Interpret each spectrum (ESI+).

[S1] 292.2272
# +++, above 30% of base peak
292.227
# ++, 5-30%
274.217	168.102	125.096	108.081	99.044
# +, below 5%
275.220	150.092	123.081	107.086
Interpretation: Ion formula C18H30NO2+; adduct and structure open. Estimated probability 0.98. Retention time: 3.5 min.

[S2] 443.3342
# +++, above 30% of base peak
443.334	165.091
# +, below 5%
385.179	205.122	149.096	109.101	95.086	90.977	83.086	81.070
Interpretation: C23H48NaO6+; most likely C23H48O6 as [M+Na]+. No structure assigned. Class: Organooxygen compounds. Another ion of the same compound would help confirm this. Estimated probability 0.92. Retention time: 6.0 min.

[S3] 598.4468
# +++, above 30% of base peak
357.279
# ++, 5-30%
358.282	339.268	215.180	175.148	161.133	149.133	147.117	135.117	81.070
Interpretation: C37H60NO5+; most likely C37H56O5 as [M+NH4]+. No structure assigned. Estimated probability 0.75. Retention time: 7.2 min.

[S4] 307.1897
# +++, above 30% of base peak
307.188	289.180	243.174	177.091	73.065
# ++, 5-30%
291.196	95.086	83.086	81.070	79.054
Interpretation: No annotation. Retention time: 4.5 min.

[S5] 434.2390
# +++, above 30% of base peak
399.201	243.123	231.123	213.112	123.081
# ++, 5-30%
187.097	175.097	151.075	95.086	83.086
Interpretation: Ion formula C20H36NO9+; adduct and structure open. Estimated probability 0.99. Retention time: 3.6 min.

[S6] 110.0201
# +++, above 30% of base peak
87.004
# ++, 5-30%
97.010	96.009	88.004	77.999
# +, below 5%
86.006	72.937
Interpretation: No confident match or formula. Retention time: 5.9 min.

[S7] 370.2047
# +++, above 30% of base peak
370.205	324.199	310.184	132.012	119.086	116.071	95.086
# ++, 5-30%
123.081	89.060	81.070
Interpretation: Assigned ions: 324.199 C18H30NO2S+, 310.184 C17H28NO2S+, 132.012 C4H6NO2S+, 119.086 C9H11+, 116.071 C5H10NO2+, 95.086 C7H11+. C19H32NO4S+; most likely C19H31NO4S as [M+H]+. No structure assigned. Class: Carboxylic acids and derivatives. Estimated probability 0.84. Retention time: 4.2 min.

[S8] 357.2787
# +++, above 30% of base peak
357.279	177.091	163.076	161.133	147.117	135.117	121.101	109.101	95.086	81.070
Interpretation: Ion formula C24H37O2+; adduct and structure open. Class: Steroids and steroid derivatives. Estimated probability 1.00. Retention time: 5.9 min.

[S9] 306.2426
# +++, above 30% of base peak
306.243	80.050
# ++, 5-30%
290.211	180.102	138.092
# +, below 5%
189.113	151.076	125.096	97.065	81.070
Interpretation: Assigned ions: 290.211 C18H28NO2+, 80.050 C5H6N+. Ion formula probably C19H32NO2+. Estimated probability 0.90. Retention time: 3.8 min.

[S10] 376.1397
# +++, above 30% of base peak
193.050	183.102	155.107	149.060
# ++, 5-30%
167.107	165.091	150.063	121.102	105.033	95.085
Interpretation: C19H22NO7+; most likely C19H18O7 as [M+NH4]+. No structure assigned. Class: Benzene and substituted derivatives. Estimated probability 0.96. Retention time: 4.3 min.

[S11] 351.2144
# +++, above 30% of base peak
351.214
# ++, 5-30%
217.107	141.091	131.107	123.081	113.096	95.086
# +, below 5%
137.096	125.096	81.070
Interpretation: C18H32NaO5+; most likely C18H32O5 as [M+Na]+. No structure assigned. Another ion of the same compound would help confirm this. Estimated probability 0.91. Retention time: 4.0 min.

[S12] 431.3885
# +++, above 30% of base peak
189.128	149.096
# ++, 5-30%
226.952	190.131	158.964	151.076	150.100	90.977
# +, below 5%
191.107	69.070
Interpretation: Fragment formulas: 191.107 C12H15O2+, 189.128 C13H17O+, 151.076 C9H11O2+, 149.096 C10H13O+. Ion formula C29H51O2+; adduct and structure open. Estimated probability 0.96. Retention time: 6.7 min.

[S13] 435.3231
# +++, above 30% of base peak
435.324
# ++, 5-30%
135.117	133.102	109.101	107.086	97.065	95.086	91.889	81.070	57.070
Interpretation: Ion formula C28H44NaO2+; adduct and structure open. Another ion of the same compound would help confirm this. Estimated probability 0.93. Retention time: 7.0 min.

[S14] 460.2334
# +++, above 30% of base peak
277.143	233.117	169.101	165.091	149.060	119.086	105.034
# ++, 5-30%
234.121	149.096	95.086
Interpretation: Peaks explained: 277.143 C16H21O4+, 233.117 C14H17O3+, 169.101 C13H13+, 149.060 C9H9O2+, 119.086 C9H11+, 105.034 C7H5O+. C25H34NO7+; most likely C25H30O7 as [M+NH4]+. No structure assigned. Estimated probability 0.92. Retention time: 5.3 min.

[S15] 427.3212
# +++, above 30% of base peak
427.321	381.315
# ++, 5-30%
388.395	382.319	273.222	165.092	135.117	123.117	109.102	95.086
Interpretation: Ion formula C28H43O3+; adduct and structure open. Estimated probability 0.98. Retention time: 6.6 min.

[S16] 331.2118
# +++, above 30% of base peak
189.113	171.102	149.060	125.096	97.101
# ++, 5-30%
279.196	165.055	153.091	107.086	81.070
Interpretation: Assigned ions: 189.113 C9H17O4+, 171.102 C9H15O3+, 125.096 C8H13O+. C17H31O6+; most likely C17H30O6 as [M+H]+. No structure assigned. Estimated probability 0.93. Retention time: 4.4 min.
Possible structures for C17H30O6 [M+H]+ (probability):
O=C(O)CCCCCCCOC(=O)CCCCCCCC(=O)O (in silico) 10%
other 90%

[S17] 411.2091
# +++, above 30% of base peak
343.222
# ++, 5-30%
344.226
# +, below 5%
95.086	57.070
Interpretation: Not annotated. Retention time: 6.2 min.

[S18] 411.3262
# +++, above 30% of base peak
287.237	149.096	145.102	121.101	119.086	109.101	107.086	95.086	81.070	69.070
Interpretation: Main product ions: 287.237 C20H31O+, 149.096 C10H13O+, 109.101 C8H13+, 95.086 C7H11+, 81.070 C6H9+, 69.070 C5H9+. Ion formula C28H43O2+; adduct and structure open. Estimated probability 1.00. Retention time: 7.1 min.

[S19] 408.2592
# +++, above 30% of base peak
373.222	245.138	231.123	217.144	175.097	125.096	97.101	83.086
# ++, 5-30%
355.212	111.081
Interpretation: C19H38NO8+; most likely C19H34O8 as [M+NH4]+. No structure assigned. Estimated probability 0.99. Retention time: 3.7 min.

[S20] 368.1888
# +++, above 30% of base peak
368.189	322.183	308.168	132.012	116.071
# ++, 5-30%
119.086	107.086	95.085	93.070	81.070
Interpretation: C19H30NO4S+; most likely C19H29NO4S as [M+H]+. No structure assigned. Estimated probability 0.87. Retention time: 4.0 min.

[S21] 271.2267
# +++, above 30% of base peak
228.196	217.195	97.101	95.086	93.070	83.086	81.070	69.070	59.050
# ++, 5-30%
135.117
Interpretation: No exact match. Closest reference: Nephrosteranic acid, CCCCCCCCCCCC1OC(=O)C(C)C1C(=O)O ([M+H]+ 299.2217), shifted by -27.9949 (-CO). 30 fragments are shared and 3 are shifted. So [M+H]+ of C16H30O3. The formula is firmer than the structure. Retention time: 4.1 min.

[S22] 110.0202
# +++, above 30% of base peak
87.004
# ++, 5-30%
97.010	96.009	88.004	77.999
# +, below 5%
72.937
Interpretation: Unassigned. Retention time: 5.6 min.

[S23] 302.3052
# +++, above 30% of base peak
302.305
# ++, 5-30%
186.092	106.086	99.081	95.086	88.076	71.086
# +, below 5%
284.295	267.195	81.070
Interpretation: Ion formula C18H40NO2+; adduct and structure open. Estimated probability 0.99. Retention time: 4.8 min.

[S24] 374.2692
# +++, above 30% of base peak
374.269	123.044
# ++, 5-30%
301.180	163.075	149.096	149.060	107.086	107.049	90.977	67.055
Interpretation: Ion formula C23H36NO3+; adduct and structure open. Class: Phenols. Estimated probability 1.00. Retention time: 5.3 min.

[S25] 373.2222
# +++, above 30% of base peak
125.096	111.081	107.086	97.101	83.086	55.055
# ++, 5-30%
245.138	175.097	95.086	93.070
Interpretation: Fragments: 125.096 C8H13O+, 97.101 C7H13+, 83.086 C6H11+, 55.055 C4H7+. Ion formula probably C19H33O7+. Estimated probability 0.88. Possibly an in-source product of S19. Retention time: 3.7 min.

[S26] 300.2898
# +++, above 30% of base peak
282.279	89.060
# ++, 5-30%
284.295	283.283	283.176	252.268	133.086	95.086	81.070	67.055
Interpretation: C18H38NO2+; most likely C18H37NO2 as [M+H]+. No structure assigned. Estimated probability 1.00. Retention time: 4.9 min.
Possible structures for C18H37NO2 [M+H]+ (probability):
5-hydroxy,3E-sphingosine, CCCCCCCCCCCCCC(O)C=CC(N)CO 7%
6-dodecyl-2-(hydroxymethyl)piperidin-3-ol, CCCCCCCCCCCCC1CCC(O)C(CO)N1 6%
1-[(2S,3R)-3-(hydroxymethyl)aziridin-2-yl]pentadecan-1-ol, CCCCCCCCCCCCCCC(O)C1NC1CO 6%
other 81%

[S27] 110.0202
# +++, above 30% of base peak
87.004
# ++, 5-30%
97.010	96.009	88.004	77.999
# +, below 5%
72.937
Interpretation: No confident match or formula. Retention time: 5.4 min.

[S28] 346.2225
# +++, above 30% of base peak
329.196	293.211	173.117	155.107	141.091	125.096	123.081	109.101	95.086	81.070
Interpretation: C17H32NO6+; most likely C17H28O6 as [M+NH4]+. No structure assigned. Estimated probability 0.88. Retention time: 4.2 min.

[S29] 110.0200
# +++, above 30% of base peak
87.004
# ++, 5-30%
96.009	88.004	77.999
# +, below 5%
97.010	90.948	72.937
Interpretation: No confident match or formula. Retention time: 5.0 min.

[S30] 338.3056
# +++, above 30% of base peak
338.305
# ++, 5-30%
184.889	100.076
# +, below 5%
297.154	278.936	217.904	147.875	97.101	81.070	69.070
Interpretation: Fragments: 100.076 C5H10NO+, 97.101 C7H13+, 81.070 C6H9+, 69.070 C5H9+. Ion formula C21H40NO2+; adduct and structure open. Estimated probability 0.93. Retention time: 6.8 min.

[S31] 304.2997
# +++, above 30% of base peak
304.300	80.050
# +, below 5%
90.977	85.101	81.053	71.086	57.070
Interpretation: Ion formula C21H38N+; adduct and structure open. Class: Pyridines and derivatives. Estimated probability 1.00. Retention time: 5.9 min.

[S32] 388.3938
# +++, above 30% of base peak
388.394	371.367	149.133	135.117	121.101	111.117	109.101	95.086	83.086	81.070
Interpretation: Peaks explained: 371.367 C27H47+, 149.133 C11H17+, 135.117 C10H15+, 109.101 C8H13+, 95.086 C7H11+, 81.070 C6H9+. Ion formula C27H50N+; adduct and structure open. Class: Steroids and steroid derivatives. Estimated probability 1.00. Retention time: 6.5 min.

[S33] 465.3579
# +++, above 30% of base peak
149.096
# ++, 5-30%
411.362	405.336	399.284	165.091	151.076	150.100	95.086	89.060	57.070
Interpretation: Peaks explained: 405.336 C26H45O3+, 151.076 C9H11O2+, 149.096 C10H13O+, 95.086 C7H11+. Ion formula probably C28H49O5+. Estimated probability 0.89. Retention time: 7.0 min.

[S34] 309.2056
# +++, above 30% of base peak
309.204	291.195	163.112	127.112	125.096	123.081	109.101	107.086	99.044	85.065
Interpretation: No annotation. Retention time: 3.9 min.

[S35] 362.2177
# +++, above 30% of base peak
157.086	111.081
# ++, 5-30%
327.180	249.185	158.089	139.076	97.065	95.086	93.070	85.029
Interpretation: C17H32NO7+; most likely C17H28O7 as [M+NH4]+. No structure assigned. Estimated probability 0.96. Retention time: 3.7 min.
Possible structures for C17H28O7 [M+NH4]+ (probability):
Monic acid A, CC(=CC(=O)O)CC1OCC(CC2OC2C(C)C(C)O)C(O)C1O 28%
other 72%

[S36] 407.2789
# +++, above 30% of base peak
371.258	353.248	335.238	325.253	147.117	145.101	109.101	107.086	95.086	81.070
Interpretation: Peaks explained: 371.258 C24H35O3+, 353.248 C24H33O2+, 325.253 C23H33O+. C24H39O5+; most likely C24H38O5 as [M+H]+. No structure assigned. Class: Steroids and steroid derivatives. Estimated probability 0.97. Retention time: 4.0 min.

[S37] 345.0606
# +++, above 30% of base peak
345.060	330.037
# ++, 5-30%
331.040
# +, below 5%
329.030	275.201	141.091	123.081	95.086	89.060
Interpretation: Ion formula C17H13O8+; adduct and structure open. Estimated probability 0.99. Retention time: 4.0 min.

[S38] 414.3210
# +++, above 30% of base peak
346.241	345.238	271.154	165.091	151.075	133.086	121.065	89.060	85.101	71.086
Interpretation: C23H44NO5+; most likely C23H40O5 as [M+NH4]+. No structure assigned. Estimated probability 0.97. Retention time: 5.9 min.
Possible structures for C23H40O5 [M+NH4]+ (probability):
nonoxynol 4, CCCCCCCCCc1ccc(OCCOCCOCCOCCO)cc1 6%
CCCCCCC(C)(C)c1ccc(OCCOCCOCCOCCO)cc1 4%
other 90%

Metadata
Source: Homo sapiens
Mass spectrometer: Q Exactive
Study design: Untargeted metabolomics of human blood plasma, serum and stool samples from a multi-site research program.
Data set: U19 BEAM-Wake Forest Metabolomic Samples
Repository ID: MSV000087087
